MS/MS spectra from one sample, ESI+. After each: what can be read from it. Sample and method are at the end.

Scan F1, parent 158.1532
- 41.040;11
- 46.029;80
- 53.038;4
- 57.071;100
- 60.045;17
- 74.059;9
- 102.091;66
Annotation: C9H20NO+; most likely C9H19NO as [M+H]+. No structure assigned. Retention time: 82.4 min.
Peak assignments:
- m/z 102.091 C5H12NO+
- m/z 74.059 C3H8NO+
- m/z 60.045 C2H6NO+
- m/z 57.071 C4H9+
- m/z 46.029 CH4NO+

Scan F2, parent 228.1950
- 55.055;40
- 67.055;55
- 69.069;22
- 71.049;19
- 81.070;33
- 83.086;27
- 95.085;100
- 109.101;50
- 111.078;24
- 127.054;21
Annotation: The ion is C13H26NO2+. Retention time: 81.6 min.
Peak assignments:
- m/z 109.101 C8H13+
- m/z 95.085 C7H11+
- m/z 83.086 C6H11+
- m/z 81.070 C6H9+
- m/z 71.049 C4H7O+
- m/z 69.069 C5H9+
- m/z 67.055 C5H7+
- m/z 55.055 C4H7+

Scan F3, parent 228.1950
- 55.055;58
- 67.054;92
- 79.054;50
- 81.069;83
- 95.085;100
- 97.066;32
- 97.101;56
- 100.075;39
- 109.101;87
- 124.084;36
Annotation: C13H26NO2+; most likely C13H25NO2 as [M+H]+. No structure assigned. Retention time: 82.2 min.
Peak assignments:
- m/z 109.101 C8H13+
- m/z 100.075 C5H10NO+
- m/z 97.101 C7H13+
- m/z 95.085 C7H11+
- m/z 81.069 C6H9+
- m/z 79.054 C6H7+
- m/z 67.054 C5H7+
- m/z 55.055 C4H7+

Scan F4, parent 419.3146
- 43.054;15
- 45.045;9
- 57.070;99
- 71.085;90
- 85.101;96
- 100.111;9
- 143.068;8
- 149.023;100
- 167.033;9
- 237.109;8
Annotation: C26H42O4, seen as [M+H]+. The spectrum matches Bis(3,5,5-trimethylhexyl) phthalate, CC(CCOC(=O)c1ccccc1C(=O)OCCC(C)CC(C)(C)C)CC(C)(C)C (MSI level 2). Stereochemistry is not determined. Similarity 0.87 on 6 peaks. Retention time: 81.6 min.
Peak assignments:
- m/z 167.033 C8H7O4+
- m/z 149.023 C8H5O3+
- m/z 85.101 C6H13+
- m/z 71.085 C5H11+
- m/z 57.070 C4H9+
- m/z 43.054 C3H7+

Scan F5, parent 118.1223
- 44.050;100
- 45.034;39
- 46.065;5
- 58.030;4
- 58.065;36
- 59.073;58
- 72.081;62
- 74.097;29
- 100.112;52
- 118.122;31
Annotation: N,N-Diethylethanolamine, C6H15NO, [M+H]+, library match (level 2). SMILES CCN(CC)CCO. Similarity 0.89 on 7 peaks. Retention time: 82.2 min.
Peak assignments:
- m/z 118.122 C6H16NO+ precursor
- m/z 100.112 C6H14N+
- m/z 74.097 C4H12N+
- m/z 72.081 C4H10N+
- m/z 58.065 C3H8N+
- m/z 46.065 C2H8N+
- m/z 45.034 C2H5O+
- m/z 44.050 C2H6N+

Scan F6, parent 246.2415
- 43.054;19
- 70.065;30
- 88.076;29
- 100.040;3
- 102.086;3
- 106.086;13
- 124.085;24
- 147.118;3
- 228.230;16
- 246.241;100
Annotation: The ion is C14H32NO2+. Retention time: 82.5 min.
Peak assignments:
- m/z 246.241 C14H32NO2+ precursor
- m/z 228.230 C14H30NO+
- m/z 43.054 C3H7+

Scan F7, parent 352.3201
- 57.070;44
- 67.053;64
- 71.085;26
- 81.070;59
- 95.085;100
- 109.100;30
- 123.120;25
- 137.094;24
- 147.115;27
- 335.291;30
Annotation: The ion is C22H42NO2+. Retention time: 82.5 min.
Peak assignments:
- m/z 109.100 C8H13+
- m/z 95.085 C7H11+
- m/z 81.070 C6H9+
- m/z 71.085 C5H11+
- m/z 67.053 C5H7+
- m/z 57.070 C4H9+

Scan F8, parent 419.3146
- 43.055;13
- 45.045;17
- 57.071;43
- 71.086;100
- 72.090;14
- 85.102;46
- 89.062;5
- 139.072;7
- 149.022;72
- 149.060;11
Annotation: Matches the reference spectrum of Bis(3,5,5-trimethylhexyl) phthalate. Formula C26H42O4, ion [M+H]+, structure CC(CCOC(=O)c1ccccc1C(=O)OCCC(C)CC(C)(C)C)CC(C)(C)C. Regioisomers cannot be ruled out by MS2. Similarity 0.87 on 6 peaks. Retention time: 82.2 min.
Peak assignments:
- m/z 149.022 C8H5O3+
- m/z 85.102 C6H13+
- m/z 71.086 C5H11+
- m/z 57.071 C4H9+
- m/z 43.055 C3H7+

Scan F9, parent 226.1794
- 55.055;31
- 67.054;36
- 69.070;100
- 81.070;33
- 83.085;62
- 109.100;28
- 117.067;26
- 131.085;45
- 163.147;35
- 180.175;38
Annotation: C13H24NO2+; most likely C13H23NO2 as [M+H]+. No structure assigned. Retention time: 81.7 min.
Peak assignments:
- m/z 180.175 C12H22N+
- m/z 131.085 C10H11+
- m/z 109.100 C8H13+
- m/z 83.085 C6H11+
- m/z 81.070 C6H9+
- m/z 69.070 C5H9+
- m/z 67.054 C5H7+
- m/z 55.055 C4H7+

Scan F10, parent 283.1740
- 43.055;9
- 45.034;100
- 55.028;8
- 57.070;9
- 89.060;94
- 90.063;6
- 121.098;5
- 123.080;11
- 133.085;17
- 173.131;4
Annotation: C12H26O7, seen as [M+H]+; assigned to Hexaethylene glycol, OCCOCCOCCOCCOCCOCCO. Retention time: 81.9 min.
Peak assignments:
- m/z 133.085 C6H13O3+ from *CCOCCOCCO
- m/z 123.080 C8H11O+
- m/z 89.060 C4H9O2+ from *CCOCCO
- m/z 57.070 C4H9+
- m/z 45.034 C2H5O+
- m/z 43.055 C3H7+
Chance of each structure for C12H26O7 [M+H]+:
- Hexaethylene glycol, OCCOCCOCCOCCOCCOCCO, p=94%
- something else, p=6%

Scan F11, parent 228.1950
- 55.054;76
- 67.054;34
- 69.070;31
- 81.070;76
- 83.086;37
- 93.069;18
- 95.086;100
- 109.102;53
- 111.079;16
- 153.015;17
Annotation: The ion is C13H26NO2+. Retention time: 81.6 min.
Peak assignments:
- m/z 109.102 C8H13+
- m/z 95.086 C7H11+
- m/z 83.086 C6H11+
- m/z 81.070 C6H9+
- m/z 69.070 C5H9+
- m/z 67.054 C5H7+
- m/z 55.054 C4H7+

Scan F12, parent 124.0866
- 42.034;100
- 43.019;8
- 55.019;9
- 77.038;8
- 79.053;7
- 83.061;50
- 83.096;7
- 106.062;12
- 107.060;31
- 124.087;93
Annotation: The ion is C6H10N3+. Retention time: 82.1 min.
Peak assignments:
- m/z 124.087 C6H10N3+ precursor
- m/z 107.060 C6H7N2+
- m/z 83.061 C4H7N2+
- m/z 42.034 C2H4N+

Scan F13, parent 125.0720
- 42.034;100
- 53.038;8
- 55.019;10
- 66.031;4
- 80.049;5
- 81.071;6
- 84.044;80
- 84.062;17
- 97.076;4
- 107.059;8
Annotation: The ion is C6H9N2O+. Retention time: 82.5 min.
Peak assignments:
- m/z 97.076 C5H9N2+
- m/z 84.044 C4H6NO+
- m/z 80.049 C5H6N+
- m/z 53.038 C4H5+
- m/z 42.034 C2H4N+

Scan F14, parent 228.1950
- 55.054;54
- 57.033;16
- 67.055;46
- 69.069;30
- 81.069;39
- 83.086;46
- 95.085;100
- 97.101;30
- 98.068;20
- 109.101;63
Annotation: The ion is C13H26NO2+. Retention time: 82.1 min.
Peak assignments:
- m/z 109.101 C8H13+
- m/z 97.101 C7H13+
- m/z 95.085 C7H11+
- m/z 83.086 C6H11+
- m/z 81.069 C6H9+
- m/z 69.069 C5H9+
- m/z 67.055 C5H7+
- m/z 57.033 C3H5O+
- m/z 55.054 C4H7+

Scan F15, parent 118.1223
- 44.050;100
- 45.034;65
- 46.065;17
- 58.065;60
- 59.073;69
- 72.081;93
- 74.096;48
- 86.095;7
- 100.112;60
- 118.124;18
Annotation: N,N-Diethylethanolamine, C6H15NO, [M+H]+, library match (level 2). SMILES OCCN(CC)CC. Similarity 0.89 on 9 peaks. Retention time: 81.7 min.
Peak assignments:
- m/z 118.124 C6H16NO+ precursor
- m/z 100.112 C6H14N+
- m/z 74.096 C4H12N+
- m/z 72.081 C4H10N+
- m/z 58.065 C3H8N+
- m/z 46.065 C2H8N+
- m/z 45.034 C2H5O+
- m/z 44.050 C2H6N+

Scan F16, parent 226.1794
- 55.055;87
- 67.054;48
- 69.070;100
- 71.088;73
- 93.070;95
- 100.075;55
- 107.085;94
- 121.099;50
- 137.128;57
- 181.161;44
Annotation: The ion is C13H24NO2+. Retention time: 82.2 min.
Peak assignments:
- m/z 107.085 C8H11+
- m/z 100.075 C5H10NO+
- m/z 93.070 C7H9+
- m/z 69.070 C5H9+
- m/z 67.054 C5H7+
- m/z 55.055 C4H7+

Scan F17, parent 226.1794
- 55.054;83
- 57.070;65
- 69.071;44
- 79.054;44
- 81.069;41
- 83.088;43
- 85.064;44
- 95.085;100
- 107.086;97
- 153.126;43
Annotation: The ion is C13H24NO2+. Retention time: 81.6 min.
Peak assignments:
- m/z 107.086 C8H11+
- m/z 95.085 C7H11+
- m/z 81.069 C6H9+
- m/z 79.054 C6H7+
- m/z 57.070 C4H9+
- m/z 55.054 C4H7+

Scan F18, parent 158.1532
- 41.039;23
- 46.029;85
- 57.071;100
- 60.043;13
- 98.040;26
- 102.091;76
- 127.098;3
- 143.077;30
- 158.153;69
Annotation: C9H20NO+; most likely C9H19NO as [M+H]+. No structure assigned. Class: Carboxylic acids and derivatives. Retention time: 81.7 min.
Peak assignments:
- m/z 158.153 C9H20NO+ precursor
- m/z 102.091 C5H12NO+
- m/z 57.071 C4H9+
- m/z 46.029 CH4NO+
- m/z 41.039 C3H5+

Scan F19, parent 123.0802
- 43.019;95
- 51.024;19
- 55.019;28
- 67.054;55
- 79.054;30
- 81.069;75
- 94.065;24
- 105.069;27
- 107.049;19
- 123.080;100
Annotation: The ion is C8H11O+. Retention time: 81.7 min.
Peak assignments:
- m/z 123.080 C8H11O+ precursor
- m/z 107.049 C7H7O+
- m/z 105.069 C8H9+
- m/z 81.069 C6H9+
- m/z 79.054 C6H7+
- m/z 67.054 C5H7+
- m/z 43.019 C2H3O+

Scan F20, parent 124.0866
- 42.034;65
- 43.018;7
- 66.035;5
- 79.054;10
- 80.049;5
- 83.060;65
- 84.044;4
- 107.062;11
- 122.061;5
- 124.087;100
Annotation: The ion is C6H10N3+. Retention time: 82.1 min.
Peak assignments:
- m/z 124.087 C6H10N3+ precursor
- m/z 83.060 C4H7N2+
- m/z 80.049 C5H6N+
- m/z 66.035 C4H4N+
- m/z 42.034 C2H4N+

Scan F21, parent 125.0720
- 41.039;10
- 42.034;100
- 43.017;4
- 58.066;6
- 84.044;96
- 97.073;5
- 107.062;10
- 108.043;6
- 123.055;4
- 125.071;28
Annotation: The ion is C6H9N2O+. Retention time: 81.9 min.
Peak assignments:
- m/z 125.071 C6H9N2O+ precursor
- m/z 84.044 C4H6NO+
- m/z 58.066 C3H8N+
- m/z 42.034 C2H4N+
- m/z 41.039 C3H5+

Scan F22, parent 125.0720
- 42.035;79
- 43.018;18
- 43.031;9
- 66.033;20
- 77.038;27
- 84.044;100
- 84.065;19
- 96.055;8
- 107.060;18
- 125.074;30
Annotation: The ion is C6H9N2O+. Retention time: 81.9 min.
Peak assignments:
- m/z 107.060 C6H7N2+
- m/z 84.044 C4H6NO+
- m/z 66.033 C4H4N+
- m/z 43.018 C2H3O+
- m/z 42.035 C2H4N+

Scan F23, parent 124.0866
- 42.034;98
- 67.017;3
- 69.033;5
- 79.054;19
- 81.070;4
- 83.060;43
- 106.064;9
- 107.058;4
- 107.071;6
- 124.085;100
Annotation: The ion is C6H10N3+. Retention time: 81.5 min.
Peak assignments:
- m/z 124.085 C6H10N3+ precursor
- m/z 83.060 C4H7N2+
- m/z 42.034 C2H4N+

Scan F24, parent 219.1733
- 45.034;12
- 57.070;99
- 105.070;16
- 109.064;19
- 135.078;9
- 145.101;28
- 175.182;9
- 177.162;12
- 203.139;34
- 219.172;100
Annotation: The ion is C15H23O+. Retention time: 82.0 min.
Peak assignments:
- m/z 219.172 C15H23O+ precursor
- m/z 145.101 C11H13+
- m/z 109.064 C7H9O+
- m/z 105.070 C8H9+
- m/z 57.070 C4H9+
- m/z 45.034 C2H5O+

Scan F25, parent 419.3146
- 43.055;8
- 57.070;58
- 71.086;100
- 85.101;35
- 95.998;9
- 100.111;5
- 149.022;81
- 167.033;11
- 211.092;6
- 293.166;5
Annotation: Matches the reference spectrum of Bis(3,5,5-trimethylhexyl) phthalate. Formula C26H42O4, ion [M+H]+, structure CC(CCOC(=O)c1ccccc1C(=O)OCCC(C)CC(C)(C)C)CC(C)(C)C. Isomers are not excluded. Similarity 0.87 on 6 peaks. Retention time: 81.6 min.
Peak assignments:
- m/z 167.033 C8H7O4+
- m/z 149.022 C8H5O3+
- m/z 85.101 C6H13+
- m/z 71.086 C5H11+
- m/z 57.070 C4H9+
- m/z 43.055 C3H7+

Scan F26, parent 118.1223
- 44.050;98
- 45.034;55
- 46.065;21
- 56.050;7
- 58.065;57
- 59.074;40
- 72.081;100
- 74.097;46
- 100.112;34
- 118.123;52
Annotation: Putatively N,N-Diethylethanolamine (C6H15NO, [M+H]+): CCN(CC)CCO. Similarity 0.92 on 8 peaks. Retention time: 82.3 min.
Peak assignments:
- m/z 118.123 C6H16NO+ precursor
- m/z 100.112 C6H14N+
- m/z 74.097 C4H12N+
- m/z 72.081 C4H10N+
- m/z 58.065 C3H8N+
- m/z 56.050 C3H6N+
- m/z 46.065 C2H8N+
- m/z 45.034 C2H5O+
- m/z 44.050 C2H6N+

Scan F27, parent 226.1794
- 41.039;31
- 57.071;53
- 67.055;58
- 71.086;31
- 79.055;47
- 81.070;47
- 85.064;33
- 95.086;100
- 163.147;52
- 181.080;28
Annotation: The ion is C13H24NO2+. Retention time: 82.2 min.
Peak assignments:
- m/z 163.147 C12H19+
- m/z 95.086 C7H11+
- m/z 85.064 C5H9O+
- m/z 81.070 C6H9+
- m/z 79.055 C6H7+
- m/z 71.086 C5H11+
- m/z 67.055 C5H7+
- m/z 41.039 C3H5+

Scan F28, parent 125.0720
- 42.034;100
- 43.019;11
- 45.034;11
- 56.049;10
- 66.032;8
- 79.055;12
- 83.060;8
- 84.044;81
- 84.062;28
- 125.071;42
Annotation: The ion is C6H9N2O+. Retention time: 82.5 min.
Peak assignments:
- m/z 125.071 C6H9N2O+ precursor
- m/z 84.044 C4H6NO+
- m/z 83.060 C4H7N2+
- m/z 56.049 C3H6N+
- m/z 45.034 C2H5O+
- m/z 42.034 C2H4N+

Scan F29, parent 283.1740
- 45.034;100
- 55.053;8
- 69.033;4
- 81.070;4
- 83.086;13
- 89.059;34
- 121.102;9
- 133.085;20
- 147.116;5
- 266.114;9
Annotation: C12H26O7, seen as [M+H]+; assigned to Hexaethylene glycol, OCCOCCOCCOCCOCCOCCO. Retention time: 82.4 min.
Peak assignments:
- m/z 147.116 C11H15+
- m/z 133.085 C6H13O3+ from *CCOCCOCCO
- m/z 89.059 C4H9O2+ from *CCOCCO
- m/z 81.070 C6H9+
- m/z 69.033 C4H5O+
- m/z 55.053 C4H7+
- m/z 45.034 C2H5O+
Chance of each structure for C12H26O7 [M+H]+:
- Hexaethylene glycol, OCCOCCOCCOCCOCCOCCO, p=92%
- something else, p=8%

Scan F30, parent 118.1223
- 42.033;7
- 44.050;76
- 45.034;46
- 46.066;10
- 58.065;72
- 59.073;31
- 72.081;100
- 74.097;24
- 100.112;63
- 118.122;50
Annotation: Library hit: N,N-Diethylethanolamine; C6H15NO; [M+H]+; CCN(CC)CCO. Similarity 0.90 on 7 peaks. Retention time: 81.7 min.
Peak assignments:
- m/z 118.122 C6H16NO+ precursor
- m/z 100.112 C6H14N+
- m/z 74.097 C4H12N+
- m/z 72.081 C4H10N+
- m/z 58.065 C3H8N+
- m/z 46.066 C2H8N+
- m/z 45.034 C2H5O+
- m/z 44.050 C2H6N+

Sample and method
Sample origin: Homo sapiens
Instrument: 6545 Q-TOF LC/MS
Study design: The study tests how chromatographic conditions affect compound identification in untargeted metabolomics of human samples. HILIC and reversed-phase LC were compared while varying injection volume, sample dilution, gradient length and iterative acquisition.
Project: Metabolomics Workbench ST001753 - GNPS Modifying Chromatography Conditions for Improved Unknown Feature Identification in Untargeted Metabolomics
